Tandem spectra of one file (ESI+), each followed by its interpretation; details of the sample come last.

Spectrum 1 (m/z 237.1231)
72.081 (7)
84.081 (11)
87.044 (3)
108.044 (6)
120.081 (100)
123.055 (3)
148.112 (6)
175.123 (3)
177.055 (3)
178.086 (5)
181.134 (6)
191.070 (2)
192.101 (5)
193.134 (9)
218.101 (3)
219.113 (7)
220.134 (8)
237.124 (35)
C12H17N2O3+; most likely C12H16N2O3 as [M+H]+. No structure assigned. Estimated probability 0.90. Elutes at 0.6 min.
Fragment ions: 72.081 = C4H10N+ | 84.081 = C5H10N+ | 108.044 = C6H6NO+ | 120.081 = C8H10N+ | 148.112 = C10H14N+ loss of C2H3NO3 | 178.086 = C10H12NO2+ loss of C2H5NO | 181.134 = C10H17N2O+ loss of C2O2 | 192.101 = C11H14NO2+ loss of CH3NO | 193.134 = C11H17N2O+ loss of CO2 | 219.113 = C12H15N2O2+ loss of H2O | 237.124 = precursor

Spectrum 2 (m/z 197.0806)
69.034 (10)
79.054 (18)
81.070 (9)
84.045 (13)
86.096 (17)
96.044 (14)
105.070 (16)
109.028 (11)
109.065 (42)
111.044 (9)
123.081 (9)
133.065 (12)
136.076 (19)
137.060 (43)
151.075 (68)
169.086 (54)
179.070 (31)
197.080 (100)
C10H13O4+ fits the precursor and fragments; [M+H]+ of C10H12O4. Structure not assigned. Elutes at 0.6 min.
Fragment ions: 69.034 = C4H5O+ | 79.054 = C6H7+ | 81.070 = C6H9+ | 105.070 = C8H9+ loss of C2H4O4 | 109.028 = C6H5O2+ loss of C4H8O2 | 109.065 = C7H9O+ loss of C3H4O3 | 111.044 = C6H7O2+ loss of C4H6O2 | 123.081 = C8H11O+ loss of C2H2O3 | 133.065 = C9H9O+ loss of CH2O2 + H2O | 137.060 = C8H9O2+ loss of C2H4O2 | 151.075 = C9H11O2+ loss of CH2O2 | 169.086 = C9H13O3+ loss of CO | 179.070 = C10H11O3+ loss of H2O | 197.080 = precursor

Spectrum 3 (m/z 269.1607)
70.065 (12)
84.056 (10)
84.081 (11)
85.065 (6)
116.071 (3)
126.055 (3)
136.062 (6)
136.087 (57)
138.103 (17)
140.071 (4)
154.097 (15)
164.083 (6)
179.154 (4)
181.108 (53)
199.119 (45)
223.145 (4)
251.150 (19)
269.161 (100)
C12H21N4O3+; most likely C12H20N4O3 as [M+H]+. No structure assigned. Class: Carboxylic acids and derivatives. Estimated probability 0.87. Elutes at 0.6 min.
Fragment ions: 70.065 = C4H8N+ | 84.056 = C3H6N3+ | 84.081 = C5H10N+ | 85.065 = C5H9O+ | 116.071 = C5H10NO2+ | 126.055 = C6H8NO2+ | 136.087 = C7H10N3+ | 138.103 = C7H12N3+ | 140.071 = C7H10NO2+ | 154.097 = C7H12N3O+ | 164.083 = C8H10N3O+ | 179.154 = C11H19N2+ loss of CH2N2O3 | 181.108 = C8H13N4O+ loss of C4H8O2 | 199.119 = C8H15N4O2+ loss of C4H6O | 251.150 = C12H19N4O2+ loss of H2O | 269.161 = precursor

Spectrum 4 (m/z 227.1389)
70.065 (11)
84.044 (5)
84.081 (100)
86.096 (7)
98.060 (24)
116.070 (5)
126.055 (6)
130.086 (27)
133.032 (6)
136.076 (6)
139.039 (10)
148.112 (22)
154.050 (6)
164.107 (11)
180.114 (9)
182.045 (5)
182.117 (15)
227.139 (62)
C11H19N2O3+; most likely C11H18N2O3 as [M+H]+. No structure assigned. Class: Carboxylic acids and derivatives. Estimated probability 0.91. Elutes at 0.6 min.
Fragment ions: 70.065 = C4H8N+ | 84.044 = C4H6NO+ | 84.081 = C5H10N+ | 86.096 = C5H12N+ | 98.060 = C5H8NO+ | 116.070 = C5H10NO2+ | 126.055 = C6H8NO2+ | 130.086 = C6H12NO2+ loss of C5H7NO | 136.076 = C8H10NO+ loss of C3H9NO2 | 139.039 = C7H7O3+ loss of C4H12N2 | 148.112 = C10H14N+ loss of CH5NO3 | 154.050 = C7H8NO3+ loss of C4H11N | 164.107 = C10H14NO+ loss of CH5NO2 | 182.117 = C10H16NO2+ loss of CH3NO | 227.139 = precursor
Ranked candidates for C11H18N2O3 [M+H]+: 45% 2-amino-6-(pent-4-ynoylamino)hexanoic acid, C#CCCC(=O)NCCCCC(N)C(=O)O | 17% N6-(1-Methylcycloprop-2-enecarboxamido)lysine (CpK), CC1(C(=O)NCCCCC(N)C(=O)O)C=C1 | 7% 6-amino-2-(pent-2-ynoylamino)hexanoic acid, CCC#CC(=O)NC(CCCCN)C(=O)O | 5% [(1R)-1-amino-5-(pent-4-ynoylamino)pentyl] formate, C#CCCC(=O)NCCCCC(N)OC=O | 26% not listed

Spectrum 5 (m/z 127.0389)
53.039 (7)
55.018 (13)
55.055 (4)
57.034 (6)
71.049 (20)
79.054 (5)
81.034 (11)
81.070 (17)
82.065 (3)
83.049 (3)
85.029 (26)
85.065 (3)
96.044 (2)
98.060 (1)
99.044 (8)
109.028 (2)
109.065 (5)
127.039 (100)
The ion is C6H7O3+. May be an in-source fragment. Estimated probability 1.00. Elutes at 0.6 min.
Fragment ions: 53.039 = C4H5+ loss of C2H2O3 | 55.018 = C3H3O+ loss of C3H4O2 | 55.055 = C4H7+ loss of C2O3 | 57.034 = C3H5O+ loss of C3H2O2 | 71.049 = C4H7O+ loss of C2O2 | 81.034 = C5H5O+ loss of CH2O2 | 83.049 = C5H7O+ loss of CO2 | 85.029 = C4H5O2+ loss of C2H2O | 99.044 = C5H7O2+ loss of CO | 109.028 = C6H5O2+ loss of H2O | 127.039 = precursor

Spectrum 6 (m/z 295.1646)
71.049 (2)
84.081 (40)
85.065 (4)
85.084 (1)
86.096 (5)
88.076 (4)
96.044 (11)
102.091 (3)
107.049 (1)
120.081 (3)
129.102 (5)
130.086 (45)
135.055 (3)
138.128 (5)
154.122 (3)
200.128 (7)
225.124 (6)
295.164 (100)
The ion is C15H23N2O4+. Class: Carboxylic acids and derivatives. Estimated probability 0.92. Elutes at 0.6 min.
Fragment ions: 71.049 = C4H7O+ | 84.081 = C5H10N+ | 85.065 = C5H9O+ | 86.096 = C5H12N+ | 88.076 = C4H10NO+ | 96.044 = C5H6NO+ | 102.091 = C5H12NO+ | 120.081 = C8H10N+ | 129.102 = C6H13N2O+ | 130.086 = C6H12NO2+ | 135.055 = C7H7N2O+ | 138.128 = C9H16N+ | 154.122 = C9H16NO+ | 200.128 = C10H18NO3+ loss of C5H5NO | 225.124 = C11H17N2O3+ loss of C4H6O | 295.164 = precursor

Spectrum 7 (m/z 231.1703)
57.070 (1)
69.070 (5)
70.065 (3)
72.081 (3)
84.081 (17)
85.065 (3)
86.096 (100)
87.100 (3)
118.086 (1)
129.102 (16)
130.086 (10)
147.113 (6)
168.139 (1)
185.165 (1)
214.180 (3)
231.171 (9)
C11H23N2O3+; most likely C11H22N2O3 as [M+H]+. No structure assigned. Class: Carboxylic acids and derivatives. Estimated probability 1.00. Elutes at 0.6 min.
Fragment ions: 69.070 = C5H9+ | 84.081 = C5H10N+ | 86.096 = C5H12N+ | 129.102 = C6H13N2O+ | 130.086 = C6H12NO2+ | 147.113 = C6H15N2O2+ loss of C5H8O | 231.171 = precursor

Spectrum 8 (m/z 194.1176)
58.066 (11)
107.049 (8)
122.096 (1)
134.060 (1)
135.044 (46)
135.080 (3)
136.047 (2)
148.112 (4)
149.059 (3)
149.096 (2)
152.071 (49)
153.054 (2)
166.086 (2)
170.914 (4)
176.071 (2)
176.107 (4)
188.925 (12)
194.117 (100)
The ion is C11H16NO2+. Estimated probability 1.00. Elutes at 0.7 min.
Fragment ions: 58.066 = C3H8N+ | 107.049 = C7H7O+ loss of C4H9NO | 135.044 = C8H7O2+ loss of C3H9N | 135.080 = C9H11O+ loss of C2H5NO | 148.112 = C10H14N+ loss of CH2O2 | 149.059 = C9H9O2+ loss of C2H7N | 152.071 = C8H10NO2+ loss of C3H6 | 176.107 = C11H14NO+ loss of H2O | 194.117 = precursor
Ranked candidates for C11H17NO3 [M+H-H2O]+: 20% isoproterenol, CC(C)NCC(O)c1ccc(O)c(O)c1 | 80% not listed

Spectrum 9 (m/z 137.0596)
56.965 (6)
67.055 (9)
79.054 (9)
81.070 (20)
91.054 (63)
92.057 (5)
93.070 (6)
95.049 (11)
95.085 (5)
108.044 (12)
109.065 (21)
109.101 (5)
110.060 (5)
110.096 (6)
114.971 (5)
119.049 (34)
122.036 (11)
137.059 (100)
The ion is C8H9O2+. Estimated probability 1.00. Elutes at 0.7 min.
Fragment ions: 67.055 = C5H7+ loss of C3H2O2 | 79.054 = C6H7+ loss of C2H2O2 | 81.070 = C6H9+ loss of C2O2 | 91.054 = C7H7+ loss of CH2O2 | 93.070 = C7H9+ loss of CO2 | 95.049 = C6H7O+ loss of C2H2O | 109.065 = C7H9O+ loss of CO | 119.049 = C8H7O+ loss of H2O | 122.036 = C7H6O2+• | 137.059 = precursor

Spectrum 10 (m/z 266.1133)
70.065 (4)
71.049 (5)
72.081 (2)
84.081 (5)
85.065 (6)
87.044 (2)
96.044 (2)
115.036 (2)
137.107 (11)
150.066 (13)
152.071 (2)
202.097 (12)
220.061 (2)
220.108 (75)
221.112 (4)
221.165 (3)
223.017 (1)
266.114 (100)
C12H16N3O4+; most likely C12H15N3O4 as [M+H]+. No structure assigned. Class: Carboxylic acids and derivatives. Estimated probability 0.71. Elutes at 0.7 min.
Fragment ions: 70.065 = C4H8N+ | 71.049 = C4H7O+ | 84.081 = C5H10N+ | 85.065 = C5H9O+ | 137.107 = C8H13N2+ | 150.066 = C7H8N3O+ | 202.097 = C11H12N3O+ loss of CH2O2 + H2O | 220.108 = C11H14N3O2+ loss of CH2O2 | 266.114 = precursor
Ranked candidates for C12H15N3O4 [M+H]+: 27% O=C(O)C(Cc1cnc[nH]1)NCc1ccc(CO)o1 | 6% O=C(O)C1Cc2nc[nH]c2CN1C(=O)C1CCCO1 | 5% CC1(C)CC(=O)N(C(Cc2cnc[nH]2)C(=O)O)C1=O | 62% not listed

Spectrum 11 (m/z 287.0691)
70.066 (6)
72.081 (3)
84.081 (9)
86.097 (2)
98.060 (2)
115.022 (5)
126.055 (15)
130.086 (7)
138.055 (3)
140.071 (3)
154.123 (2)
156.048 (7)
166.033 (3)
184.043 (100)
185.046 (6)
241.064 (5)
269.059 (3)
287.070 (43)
The ion is C11H15N2O5S+. Estimated probability 0.99. Elutes at 0.7 min.
Fragment ions: 70.066 = C4H8N+ | 84.081 = C5H10N+ | 115.022 = C5H7OS+ | 126.055 = C6H8NO2+ | 130.086 = C6H12NO2+ | 156.048 = C7H10NOS+ | 184.043 = C8H10NO2S+ | 241.064 = C10H13N2O3S+ loss of CH2O2 | 287.070 = precursor

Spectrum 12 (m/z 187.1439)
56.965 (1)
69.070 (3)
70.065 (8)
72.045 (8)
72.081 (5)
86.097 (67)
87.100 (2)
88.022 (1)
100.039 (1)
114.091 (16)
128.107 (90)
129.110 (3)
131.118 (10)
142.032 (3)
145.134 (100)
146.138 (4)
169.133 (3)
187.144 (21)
[M+H]+ of N-(5-acetamidopentyl)acetamide (C9H18N2O2); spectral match. CC(=O)NCCCCCNC(C)=O. (Organic acids and derivatives > Carboxylic acids and derivatives). Elutes at 0.7 min.
Fragment ions: 69.070 = C5H9+ | 72.045 = C3H6NO+ | 72.081 = C4H10N+ | 86.097 = C5H12N+ | 114.091 = C6H12NO+ (*CCCCNC(C)=O) | 128.107 = C7H14NO+ (*CCCCCNC(C)=O) | 131.118 = C6H15N2O+ loss of C3H4O | 145.134 = C7H17N2O+ loss of C2H2O | 169.133 = C9H17N2O+ loss of H2O | 187.144 = precursor

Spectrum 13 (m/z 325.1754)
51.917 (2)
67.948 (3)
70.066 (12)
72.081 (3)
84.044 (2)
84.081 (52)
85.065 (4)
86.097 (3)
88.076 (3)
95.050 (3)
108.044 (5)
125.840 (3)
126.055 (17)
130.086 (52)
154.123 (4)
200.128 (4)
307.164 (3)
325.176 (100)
Best ion formula, uncertain: C16H25N2O5+. Estimated probability 0.86. Elutes at 0.7 min.
Fragment ions: 70.066 = C4H8N+ | 72.081 = C4H10N+ | 84.044 = C4H6NO+ | 84.081 = C5H10N+ | 85.065 = C5H9O+ | 86.097 = C5H12N+ | 88.076 = C4H10NO+ | 95.050 = C6H7O+ | 108.044 = C6H6NO+ | 126.055 = C6H8NO2+ | 130.086 = C6H12NO2+ | 154.123 = C9H16NO+ | 200.128 = C10H18NO3+ | 307.164 = C16H23N2O4+ loss of H2O | 325.176 = precursor

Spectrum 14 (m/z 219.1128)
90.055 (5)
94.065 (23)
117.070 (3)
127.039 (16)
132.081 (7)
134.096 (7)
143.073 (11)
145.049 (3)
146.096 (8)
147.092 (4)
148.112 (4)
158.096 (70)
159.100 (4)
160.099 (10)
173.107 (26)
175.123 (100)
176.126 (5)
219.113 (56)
The ion is C12H15N2O2+. Estimated probability 0.99. Elutes at 0.7 min.
Fragment ions: 90.055 = C3H8NO2+ | 94.065 = C6H8N+ | 132.081 = C9H10N+ loss of C3H5NO2 | 134.096 = C9H12N+ loss of C3H3NO2 | 143.073 = C10H9N+• | 146.096 = C10H12N+ loss of C2H3NO2 | 147.092 = C9H11N2+ loss of C3H4O2 | 148.112 = C10H14N+ loss of C2HNO2 | 158.096 = C11H12N+ loss of CH3NO2 | 173.107 = C11H13N2+ loss of CH2O2 | 175.123 = C11H15N2+ loss of CO2 | 219.113 = precursor

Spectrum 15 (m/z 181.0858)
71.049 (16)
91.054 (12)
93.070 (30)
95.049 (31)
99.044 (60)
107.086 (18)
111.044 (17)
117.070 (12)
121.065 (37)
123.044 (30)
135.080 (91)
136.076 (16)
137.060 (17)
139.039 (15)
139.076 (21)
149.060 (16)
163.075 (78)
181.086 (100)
C10H13O3+; most likely C10H12O3 as [M+H]+. No structure assigned. Estimated probability 0.73. Elutes at 0.7 min.
Fragment ions: 71.049 = C4H7O+ | 91.054 = C7H7+ loss of C3H6O3 | 93.070 = C7H9+ loss of C3H4O3 | 95.049 = C6H7O+ loss of C4H6O2 | 99.044 = C5H7O2+ loss of C5H6O | 107.086 = C8H11+ loss of C2H2O3 | 111.044 = C6H7O2+ loss of C4H6O | 117.070 = C9H9+ loss of CH2O2 + H2O | 121.065 = C8H9O+ loss of C2H4O2 | 123.044 = C7H7O2+ loss of C3H6O | 135.080 = C9H11O+ loss of CH2O2 | 137.060 = C8H9O2+ loss of C2H4O | 139.039 = C7H7O3+ loss of C3H6 | 139.076 = C8H11O2+ loss of C2H2O | 149.060 = C9H9O2+ loss of CH4O | 163.075 = C10H11O2+ loss of H2O | 181.086 = precursor

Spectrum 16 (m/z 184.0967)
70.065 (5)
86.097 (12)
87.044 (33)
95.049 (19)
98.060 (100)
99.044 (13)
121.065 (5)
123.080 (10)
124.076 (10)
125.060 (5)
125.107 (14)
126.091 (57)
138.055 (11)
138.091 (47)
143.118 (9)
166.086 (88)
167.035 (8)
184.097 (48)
The ion is C9H14NO3+. Estimated probability 0.99. Elutes at 0.7 min.
Fragment ions: 70.065 = C4H8N+ | 86.097 = C5H12N+ loss of C4H2O3 | 87.044 = C4H7O2+ loss of C5H7NO | 95.049 = C6H7O+ loss of C3H7NO2 | 98.060 = C5H8NO+ loss of C4H6O2 | 99.044 = C5H7O2+ loss of C4H7NO | 121.065 = C8H9O+ loss of CH5NO2 | 123.080 = C8H11O+ loss of CH3NO2 | 124.076 = C7H10NO+ loss of C2H4O2 | 125.060 = C7H9O2+ loss of C2H5NO | 126.091 = C7H12NO+ loss of C2H2O2 | 138.055 = C7H8NO2+ loss of C2H6O | 138.091 = C8H12NO+ loss of CH2O2 | 166.086 = C9H12NO2+ loss of H2O | 184.097 = precursor
Ranked candidates for C9H13NO3 [M+H]+: 11% 4-(pent-4-ynoylamino)butanoic acid, C#CCCC(=O)NCCCC(=O)O | 89% not listed

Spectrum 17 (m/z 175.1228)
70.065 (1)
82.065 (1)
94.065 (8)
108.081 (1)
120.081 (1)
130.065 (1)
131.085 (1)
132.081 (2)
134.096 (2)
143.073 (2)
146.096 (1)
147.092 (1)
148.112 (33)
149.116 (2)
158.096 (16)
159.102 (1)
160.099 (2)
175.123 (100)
The ion is C11H15N2+. Estimated probability 0.97. Elutes at 0.7 min.
Fragment ions: 94.065 = C6H8N+ loss of C5H7N | 120.081 = C8H10N+ loss of C3H5N | 132.081 = C9H10N+ loss of C2H5N | 134.096 = C9H12N+ loss of C2H3N | 146.096 = C10H12N+ loss of CH3N | 148.112 = C10H14N+ loss of HCN | 158.096 = C11H12N+ loss of NH3 | 175.123 = precursor

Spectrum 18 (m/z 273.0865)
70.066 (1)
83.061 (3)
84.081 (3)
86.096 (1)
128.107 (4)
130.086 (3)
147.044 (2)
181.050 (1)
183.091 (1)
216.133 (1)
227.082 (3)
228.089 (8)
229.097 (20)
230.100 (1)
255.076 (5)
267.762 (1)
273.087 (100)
The ion is C14H13N2O4+. Estimated probability 0.98. Elutes at 0.7 min.
Fragment ions: 83.061 = C4H7N2+ | 147.044 = C9H7O2+ | 227.082 = C13H11N2O2+ loss of CH2O2 | 228.089 = C13H12N2O2+• | 229.097 = C13H13N2O2+ loss of CO2 | 255.076 = C14H11N2O3+ loss of H2O | 273.087 = precursor

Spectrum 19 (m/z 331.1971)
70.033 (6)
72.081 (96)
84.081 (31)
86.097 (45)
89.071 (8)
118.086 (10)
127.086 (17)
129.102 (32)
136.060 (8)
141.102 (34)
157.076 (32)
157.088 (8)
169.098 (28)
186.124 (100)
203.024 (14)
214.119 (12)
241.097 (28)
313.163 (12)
C14H27N4O5+; most likely C14H26N4O5 as [M+H]+. No structure assigned. Class: Polypeptides. Estimated probability 0.94. Elutes at 0.8 min.
Fragment ions: 72.081 = C4H10N+ | 84.081 = C5H10N+ | 86.097 = C5H12N+ | 89.071 = C3H9N2O+ | 118.086 = C5H12NO2+ | 127.086 = C6H11N2O+ | 129.102 = C6H13N2O+ | 136.060 = C4H10NO4+ | 141.102 = C7H13N2O+ | 157.076 = C10H9N2+ | 169.098 = C8H13N2O2+ | 186.124 = C8H16N3O2+ | 214.119 = C9H16N3O3+ | 313.163 = C14H23N3O5+•
Ranked candidates for C14H26N4O5 [M+H]+: 53% Asn-Val-Val, CC(C)C(NC(=O)C(NC(=O)C(N)CC(N)=O)C(C)C)C(=O)O | 47% not listed

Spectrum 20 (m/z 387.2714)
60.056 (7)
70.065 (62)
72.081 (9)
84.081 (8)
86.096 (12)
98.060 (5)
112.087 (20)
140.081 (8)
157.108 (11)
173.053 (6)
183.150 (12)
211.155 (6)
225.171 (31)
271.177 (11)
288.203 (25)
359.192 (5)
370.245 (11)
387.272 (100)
C17H35N6O4+; most likely C17H34N6O4 as [M+H]+. No structure assigned. Estimated probability 0.98. Elutes at 0.8 min.
Fragment ions: 70.065 = C4H8N+ | 72.081 = C4H10N+ | 84.081 = C5H10N+ | 86.096 = C5H12N+ | 98.060 = C5H8NO+ | 112.087 = C5H10N3+ | 140.081 = C6H10N3O+ | 157.108 = C6H13N4O+ | 183.150 = C10H19N2O+ | 211.155 = C10H19N4O+ | 225.171 = C11H21N4O+ | 271.177 = C12H23N4O3+ | 288.203 = C12H26N5O3+ loss of C5H9NO | 370.245 = C17H32N5O4+ loss of NH3 | 387.272 = precursor

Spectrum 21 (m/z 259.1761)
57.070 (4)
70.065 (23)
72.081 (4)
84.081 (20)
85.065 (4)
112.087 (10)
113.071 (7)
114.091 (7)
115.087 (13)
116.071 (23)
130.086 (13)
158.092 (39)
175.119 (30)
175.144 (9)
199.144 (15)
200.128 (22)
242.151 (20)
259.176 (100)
Tentative: Arg-C5:0 (C11H22N4O3, [M+H]+), CCCCC(=O)NC(CCCNC(=N)N)C(=O)O, or a close isomer. Elutes at 0.8 min.
Fragment ions: 57.070 = C4H9+ | 70.065 = C4H8N+ | 72.081 = C4H10N+ | 85.065 = C5H9O+ | 112.087 = C5H10N3+ | 113.071 = C5H9N2O+ | 115.087 = C5H11N2O+ | 116.071 = C5H10NO2+ | 158.092 = C6H12N3O2+ | 175.119 = C6H15N4O2+ loss of C5H8O | 199.144 = C10H19N2O2+ loss of CH4N2O | 200.128 = C10H18NO3+ loss of CH5N3 | 242.151 = C11H20N3O3+ loss of NH3 | 259.176 = precursor

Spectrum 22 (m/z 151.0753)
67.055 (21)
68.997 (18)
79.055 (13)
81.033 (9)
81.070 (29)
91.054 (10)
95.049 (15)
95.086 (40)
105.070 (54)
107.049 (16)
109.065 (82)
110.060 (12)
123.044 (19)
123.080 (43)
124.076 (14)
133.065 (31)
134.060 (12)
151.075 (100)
The ion is C9H11O2+. Estimated probability 1.00. Elutes at 0.8 min.
Fragment ions: 67.055 = C5H7+ loss of C4H4O2 | 68.997 = C3HO2+ loss of C6H10 | 79.055 = C6H7+ loss of C3H4O2 | 81.033 = C5H5O+ loss of C4H6O | 81.070 = C6H9+ loss of C3H2O2 | 91.054 = C7H7+ loss of C2H4O2 | 95.049 = C6H7O+ loss of C3H4O | 95.086 = C7H11+ loss of C2O2 | 105.070 = C8H9+ loss of CH2O2 | 107.049 = C7H7O+ loss of C2H4O | 109.065 = C7H9O+ loss of C2H2O | 123.044 = C7H7O2+ loss of C2H4 | 123.080 = C8H11O+ loss of CO | 133.065 = C9H9O+ loss of H2O | 151.075 = precursor

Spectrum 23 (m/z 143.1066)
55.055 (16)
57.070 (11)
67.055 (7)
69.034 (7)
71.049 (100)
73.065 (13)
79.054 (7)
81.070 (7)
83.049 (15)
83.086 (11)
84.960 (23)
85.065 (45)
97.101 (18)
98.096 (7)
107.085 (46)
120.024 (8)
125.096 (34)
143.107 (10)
The ion is C8H15O2+. Estimated probability 1.00. Elutes at 0.8 min.
Fragment ions: 55.055 = C4H7+ loss of C4H8O2 | 57.070 = C4H9+ loss of C4H6O2 | 67.055 = C5H7+ loss of C3H8O2 | 69.034 = C4H5O+ loss of C4H10O | 71.049 = C4H7O+ loss of C4H8O | 73.065 = C4H9O+ loss of C4H6O | 79.054 = C6H7+ loss of C2H8O2 | 81.070 = C6H9+ loss of C2H6O2 | 83.049 = C5H7O+ loss of C3H8O | 83.086 = C6H11+ loss of C2H4O2 | 85.065 = C5H9O+ loss of C3H6O | 97.101 = C7H13+ loss of CH2O2 | 107.085 = C8H11+ loss of 2 H2O | 125.096 = C8H13O+ loss of H2O | 143.107 = precursor

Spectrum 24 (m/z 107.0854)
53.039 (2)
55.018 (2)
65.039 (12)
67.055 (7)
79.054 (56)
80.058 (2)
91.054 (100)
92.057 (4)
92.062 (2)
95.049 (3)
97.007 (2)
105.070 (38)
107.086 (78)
The ion is C8H11+. Estimated probability 1.00. Elutes at 0.8 min.
Fragment ions: 65.039 = C5H5+ loss of C3H6 | 67.055 = C5H7+ loss of C3H4 | 79.054 = C6H7+ loss of C2H4 | 91.054 = C7H7+ loss of CH4 | 107.086 = precursor

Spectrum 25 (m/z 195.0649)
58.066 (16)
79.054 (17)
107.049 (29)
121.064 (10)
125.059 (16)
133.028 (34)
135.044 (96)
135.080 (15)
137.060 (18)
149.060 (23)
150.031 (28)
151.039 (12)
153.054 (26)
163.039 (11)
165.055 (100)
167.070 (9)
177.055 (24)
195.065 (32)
C10H11O4+; most likely C10H10O4 as [M+H]+. No structure assigned. Estimated probability 0.80. Elutes at 0.8 min.
Fragment ions: 79.054 = C6H7+ | 107.049 = C7H7O+ loss of C3H4O3 | 121.064 = C8H9O+ loss of C2H2O3 | 125.059 = C7H9O2+ loss of C3H2O2 | 133.028 = C8H5O2+ loss of C2H6O2 | 135.044 = C8H7O2+ loss of C2H4O2 | 137.060 = C8H9O2+ loss of C2H2O2 | 149.060 = C9H9O2+ loss of CH2O2 | 150.031 = C8H6O3+• | 151.039 = C8H7O3+ loss of C2H4O | 153.054 = C8H9O3+ loss of C2H2O | 163.039 = C9H7O3+ loss of CH4O | 165.055 = C9H9O3+ loss of CH2O | 167.070 = C9H11O3+ loss of CO | 177.055 = C10H9O3+ loss of H2O | 195.065 = precursor

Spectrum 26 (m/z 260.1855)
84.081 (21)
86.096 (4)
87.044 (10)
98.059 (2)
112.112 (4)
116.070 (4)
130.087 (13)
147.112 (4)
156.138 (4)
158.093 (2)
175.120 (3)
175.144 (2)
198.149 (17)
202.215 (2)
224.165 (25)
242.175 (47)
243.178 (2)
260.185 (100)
The ion is C13H26NO4+. Estimated probability 1.00. Elutes at 0.9 min.
Fragment ions: 84.081 = C5H10N+ | 86.096 = C5H12N+ | 87.044 = C4H7O2+ | 98.059 = C5H8NO+ | 112.112 = C7H14N+ | 116.070 = C5H10NO2+ | 130.087 = C6H12NO2+ | 156.138 = C9H18NO+ | 198.149 = C11H20NO2+ loss of C2H6O2 | 224.165 = C13H22NO2+ loss of 2 H2O | 242.175 = C13H24NO3+ loss of H2O | 260.185 = precursor

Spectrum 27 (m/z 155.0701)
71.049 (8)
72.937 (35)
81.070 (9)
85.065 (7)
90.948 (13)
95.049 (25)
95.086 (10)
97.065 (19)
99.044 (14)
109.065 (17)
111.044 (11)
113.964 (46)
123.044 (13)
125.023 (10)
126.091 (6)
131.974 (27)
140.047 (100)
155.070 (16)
C8H11O3+; most likely C8H10O3 as [M+H]+. No structure assigned. Class: Phenols. Estimated probability 0.97. Elutes at 0.9 min.
Fragment ions: 71.049 = C4H7O+ loss of C4H4O2 | 81.070 = C6H9+ loss of C2H2O3 | 85.065 = C5H9O+ loss of C3H2O2 | 95.049 = C6H7O+ loss of C2H4O2 | 97.065 = C6H9O+ loss of C2H2O2 | 99.044 = C5H7O2+ loss of C3H4O | 109.065 = C7H9O+ loss of CH2O2 | 111.044 = C6H7O2+ loss of C2H4O | 123.044 = C7H7O2+ loss of CH4O | 125.023 = C6H5O3+ loss of C2H6 | 140.047 = C7H8O3+• | 155.070 = precursor
Ranked candidates for C8H10O3 [M+H]+: 39% Syringol, COc1cccc(OC)c1O | 6% 2,5-Dimethoxyphenol, COc1ccc(OC)c(O)c1 | 4% 2,4-Dimethoxyphenol, COc1ccc(O)c(OC)c1 | 51% not listed

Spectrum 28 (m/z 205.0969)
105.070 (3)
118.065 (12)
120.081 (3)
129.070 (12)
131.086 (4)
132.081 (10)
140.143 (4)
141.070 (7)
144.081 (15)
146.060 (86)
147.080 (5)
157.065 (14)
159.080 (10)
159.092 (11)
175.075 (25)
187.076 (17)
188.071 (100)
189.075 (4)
[M+H]+ of C11H12N2O2. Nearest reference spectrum Tryptophan, NC(Cc1c[nH]c2ccccc12)C(=O)O; the fit is partial, so an isomer is as likely. The spectrum does not separate it from O=C(O)CNCc1c[nH]c2ccccc12. Class: Organoheterocyclic compounds > Indoles and derivatives. Elutes at 1.0 min.
Fragment ions: 118.065 = C8H8N+ loss of C3H5NO2 | 132.081 = C9H10N+ loss of C2H3NO2 | 144.081 = C10H10N+ loss of CH3NO2 | 146.060 = C9H8NO+ loss of C2H5NO | 159.092 = C10H11N2+ loss of CH2O2 | 188.071 = C11H10NO2+ loss of NH3

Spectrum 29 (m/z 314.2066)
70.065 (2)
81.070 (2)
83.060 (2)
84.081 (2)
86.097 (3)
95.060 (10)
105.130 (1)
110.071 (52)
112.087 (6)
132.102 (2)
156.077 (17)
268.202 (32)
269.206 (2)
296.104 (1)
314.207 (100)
The ion is C15H28N3O4+. Estimated probability 0.99. Elutes at 1.0 min.
Fragment ions: 83.060 = C4H7N2+ | 86.097 = C5H12N+ | 95.060 = C5H7N2+ | 110.071 = C5H8N3+ | 112.087 = C5H10N3+ | 156.077 = C6H10N3O2+ | 268.202 = C14H26N3O2+ loss of CH2O2 | 314.207 = precursor

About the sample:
Organism or sample type: Homo sapiens
MS platform: Q Exactive
Treatment: sleep restriction/sleep loss
Material: stool
Time: visit 1
Method: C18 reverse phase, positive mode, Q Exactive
Extract: ethanol-water (9:1)
Project: ONR Primary - Stool
